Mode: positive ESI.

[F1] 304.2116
LARGE, > 30 %: [304.213 [precursor], 258.206 [C14H28NO3+], 174.112 [C8H16NO3+], 132.102 [C6H14NO2+], 128.107 [C7H14NO+], 88.040 [C3H6NO2+], 86.097 [C5H12N+]]
MEDIUM, 10–30 %: [268.190 [C15H26NO3+], 251.164 [C15H23O3+], 240.196 [C14H26NO2+], 167.070 [C9H11O3+], 158.117 [C8H16NO2+], 144.102 [C7H14NO2+], 113.096 [C7H13O+], 109.101 [C8H13+], 99.044 [C5H7O2+], 97.065 [C6H9O+], 95.086 [C7H11+]]
Assignment: C15H30NO5+; most likely C15H29NO5 as [M+H]+. No structure assigned. Likely class: Carboxylic acids and derivatives. Retention 2.7 min.

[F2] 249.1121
LARGE, > 30 %: [249.112 [precursor]]
MEDIUM, 10–30 %: [187.075 [C12H11O2+], 159.080 [C11H11O+]]
SMALL, ≤ 10 %: [231.101 [C14H15O3+], 221.117, 216.078 [C13H12O3+•], 205.083, 204.078 [C12H12O3+•], 189.091 [C12H13O2+], 188.082 [C12H12O2+•], 171.080 [C12H11O+], 161.096 [C11H13O+], 160.086, 157.065 [C11H9O+], 145.065 [C10H9O+], 143.085, 131.086 [C10H11+], 129.070 [C10H9+]]
Assignment: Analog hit: 1-[3-hydroxy-2-(2-hydroxypropan-2-yl)-2,3-dihydro-1-benzofuran-5-yl]ethanone | CC(=O)c1ccc2c(c1)C(O)C(C(C)(C)O)O2 | [M+H-H2O]+ | delta +30.0106 | +CH2O. Ion formula C14H17O4+. Treat the relationship as a lead only. Retention 2.9 min.

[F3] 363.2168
LARGE, > 30 %: [347.184, 305.213, 167.069, 165.090 [C10H13O2+], 135.080 [C9H11O+], 125.096 [C8H13O+], 123.081 [C8H11O+], 123.042, 111.081 [C7H11O+], 109.065 [C7H9O+], 107.086 [C8H11+], 99.044 [C5H7O2+], 95.086 [C7H11+], 95.050 [C6H7O+], 93.070 [C7H9+], 81.070 [C6H9+]]
MEDIUM, 10–30 %: [349.205, 149.096 [C10H13O+]]
Assignment: Composition C21H31O5+; not identified further. Retention 3.4 min.

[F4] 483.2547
LARGE, > 30 %: [483.255 [precursor], 123.043 [C7H7O2+]]
MEDIUM, 10–30 %: [267.120 [C10H15N6O3+], 251.126, 167.070, 137.060, 125.098, 123.082 [C5H12FO2+], 121.103 [C6H14FO+], 117.091 [C6H13O2+], 111.082, 109.103, 109.065, 107.086, 99.045 [C5H7O2+], 95.051 [C3H8FO2+], 93.071 [C4H10FO+], 81.071]
Assignment: Ion C22H36FN6O3S+; neutral C22H35FN6O3S, RDBE 8; structure open. Retention 3.9 min.

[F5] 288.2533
LARGE, > 30 %: [252.232 [C16H30NO+], 245.138]
MEDIUM, 10–30 %: [253.236, 250.217, 222.221 [C15H28N+], 121.101 [C9H13+], 95.087, 81.071 [C6H9+]]
SMALL, ≤ 10 %: [270.242 [C16H32NO2+], 234.221 [C16H28N+], 232.209, 227.131, 139.112 [C9H15O+], 109.101 [C8H13+], 97.102 [C7H13+], 93.071, 83.086 [C6H11+], 83.050 [C5H7O+]]
Assignment: C16H34NO3+; most likely C16H33NO3 as [M+H]+. No structure assigned. Retention 4.0 min.

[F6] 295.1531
LARGE, > 30 %: [295.157, 133.065 [C9H9O+], 107.049 [C7H7O+]]
MEDIUM, 10–30 %: [277.148, 195.141, 177.055, 165.127 [C11H17O+], 95.050 [C6H7O+]]
SMALL, ≤ 10 %: [277.221, 277.184, 125.096 [C8H13O+], 121.103, 113.025, 107.086 [C8H11+], 99.081 [C6H11O+], 95.086 [C7H11+], 93.070 [C7H9+], 81.070 [C6H9+]]
Assignment: Composition C14H24NaO5+; not identified further. This ion alone may not settle the call. Retention 4.2 min.

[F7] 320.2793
LARGE, > 30 %: [320.280 [precursor], 302.269 [C17H36NO3+], 166.086, 155.107 [C9H15O2+], 120.082, 109.101 [C8H13+], 95.086 [C7H11+]]
MEDIUM, 10–30 %: [303.271, 284.258 [C17H34NO2+], 266.253, 156.110, 137.096 [C9H13O+], 120.066, 119.087, 102.055, 97.103, 93.070 [C7H9+], 81.070 [C6H9+]]
Assignment: Composition C17H38NO4+; not identified further. Retention 4.3 min.

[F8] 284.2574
LARGE, > 30 %: [266.248 [C17H32NO+]]
MEDIUM, 10–30 %: [284.259 [precursor], 267.251, 236.237 [C16H30N+], 95.086 [C7H11+]]
SMALL, ≤ 10 %: [264.232, 248.237 [C17H30N+], 246.222, 240.232 [C15H30NO+], 121.101, 109.101 [C8H13+], 107.087, 97.102, 94.066 [C6H8N+], 93.071, 83.086 [C6H11+], 83.051, 81.071]
Assignment: Composition C17H34NO2+; not identified further. Retention 4.3 min.

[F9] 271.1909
LARGE, > 30 %: [271.190 [precursor], 159.021, 155.143 [C10H19O+], 137.132 [C10H17+], 95.086 [C7H11+], 81.070 [C6H9+]]
MEDIUM, 10–30 %: [215.083, 138.136, 117.055, 83.086 [C6H11+]]
SMALL, ≤ 10 %: [160.024, 156.148, 121.101 [C9H13+], 109.102 [C8H13+], 97.102 [C7H13+], 96.089, 93.071, 82.074]
Assignment: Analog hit: FA 12:1;O | [M+H]+ | delta +56.0262 | +C3H4O. Ion C15H27O4+, neutral C15H26O4. The scaffold is a hypothesis. Retention 4.4 min.

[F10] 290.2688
LARGE, > 30 %: [290.269 [precursor], 272.258 [C16H34NO2+], 254.248 [C16H32NO+]]
MEDIUM, 10–30 %: [273.261, 242.248 [C15H32NO+], 95.086 [C7H11+]]
SMALL, ≤ 10 %: [273.185, 255.251, 236.237 [C16H30N+], 224.237 [C15H30N+], 123.117 [C9H15+], 121.101 [C9H13+], 109.101 [C8H13+], 107.086 [C8H11+], 97.102 [C7H13+], 93.070 [C7H9+], 83.086 [C6H11+], 81.070 [C6H9+]]
Assignment: Best ion formula, uncertain: C16H36NO3+. Retention 4.5 min.

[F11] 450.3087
LARGE, > 30 %: [415.269 [C22H39O7+], 273.169 [C14H25O5+], 217.143 [C11H21O4+], 125.096 [C8H13O+], 97.102 [C7H13+]]
MEDIUM, 10–30 %: [416.272, 218.147, 189.112 [C9H17O4+], 153.091 [C9H13O2+], 135.081 [C9H11O+], 107.086 [C8H11+], 83.087, 81.070 [C6H9+]]
SMALL, ≤ 10 %: [274.172, 171.101 [C9H15O3+], 143.107 [C8H15O2+], 93.070 [C7H9+], 79.055 [C6H7+]]
Assignment: Composition C22H44NO8+; not identified further. Retention 4.7 min.

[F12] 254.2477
LARGE, > 30 %: [254.248 [precursor]]
MEDIUM, 10–30 %: [236.237 [C16H30N+], 224.237 [C15H30N+], 95.086 [C7H11+]]
SMALL, ≤ 10 %: [237.188, 227.127, 225.244, 195.141, 163.112, 135.117 [C10H15+], 121.101 [C9H13+], 109.102 [C8H13+], 107.086 [C8H11+], 97.102 [C7H13+], 93.070 [C7H9+], 83.086 [C6H11+], 81.070 [C6H9+], 79.055 [C6H7+]]
Assignment: Composition C16H32NO+; not identified further. Retention 4.7 min.

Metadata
Listed for the study as a whole: Homo sapiens, environmental samples
Acquired on: Orbitrap (Q-Exactive)
Study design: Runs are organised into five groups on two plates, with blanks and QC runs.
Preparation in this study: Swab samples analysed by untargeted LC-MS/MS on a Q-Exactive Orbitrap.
Material: swab
MassIVE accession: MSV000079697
